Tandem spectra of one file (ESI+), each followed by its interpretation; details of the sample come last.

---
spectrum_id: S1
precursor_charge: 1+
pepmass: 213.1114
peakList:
  93.0702: 315  # C7H9+
  95.0495: 72  # C6H7O+
  95.0857: 114  # C7H11+
  97.0650: 182  # C6H9O+
  107.0857: 654  # C8H11+
  109.0649: 999  # C7H9O+
  109.1012: 108  # C8H13+
  111.0804: 304  # C7H11O+
  121.1012: 131  # C9H13+ (loss of C2H4O4)
  123.0805: 73  # C8H11O+ (loss of C3H6O3)
  125.0596: 91  # C7H9O2+ (loss of C4H8O2)
  125.0961: 148  # C8H13O+ (loss of C3H4O3)
  135.0803: 252  # C9H11O+ (loss of C2H6O3)
  137.0596: 148  # C8H9O2+ (loss of C3H8O2)
  137.0959: 162  # C9H13O+ (loss of C2H4O3)
  139.0750: 133  # C8H11O2+ (loss of C3H6O2)
  149.0959: 230  # C10H13O+ (loss of CH2O2 + H2O)
  153.0907: 485  # C9H13O2+ (loss of C2H4O2)
  155.0699: 97  # C8H11O3+ (loss of C3H6O)
  167.1063: 90  # C10H15O2+ (loss of CH2O2)
  177.0907: 275  # C11H13O2+ (loss of 2 H2O)
  195.1015: 136  # C11H15O3+ (loss of H2O)
Assignment: Ion formula C11H17O4+; adduct and structure open. It comes off at 8.2 min.

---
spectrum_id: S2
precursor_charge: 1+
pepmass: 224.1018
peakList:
  71.0496: 47  # C4H7O+
  80.0499: 25
  136.0504: 999  # C6H6N3O+ (loss of C4H8O2)
  137.0545: 23
  148.0503: 48  # C7H6N3O+ (loss of C3H8O2)
  149.0231: 147  # C8H5O3+ (loss of C2H9N3)
  150.0267: 22
  206.0921: 737  # C10H12N3O2+ (loss of H2O)
  207.0960: 31
  224.1026: 752  # precursor
Assignment: Likely formula C10H13N3O3 ([M+H]+, ion C10H14N3O3+). It comes off at 5.8 min.
Structure candidates for C10H13N3O3 [M+H]+, most likely first: N=c1ccn2c(n1)OC1C(O)C(CO)CC12 0.13 | none of these 0.87

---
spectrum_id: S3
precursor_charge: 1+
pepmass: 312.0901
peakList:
  97.0649: 30
  99.0443: 36
  123.0802: 24
  136.0505: 38
  139.0751: 21
  179.0267: 32
  193.0426: 750  # C9H9N2OS+
  194.0504: 999  # C9H10N2OS+•
  195.0535: 52
  241.0663: 33
  256.0894: 107  # C14H14N3S+ (loss of CN2O)
Assignment: Tentative composition C15H14N5OS+. It comes off at 8.2 min.

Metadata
Method: carboxylic derivatization
Run type: blank
Dataset: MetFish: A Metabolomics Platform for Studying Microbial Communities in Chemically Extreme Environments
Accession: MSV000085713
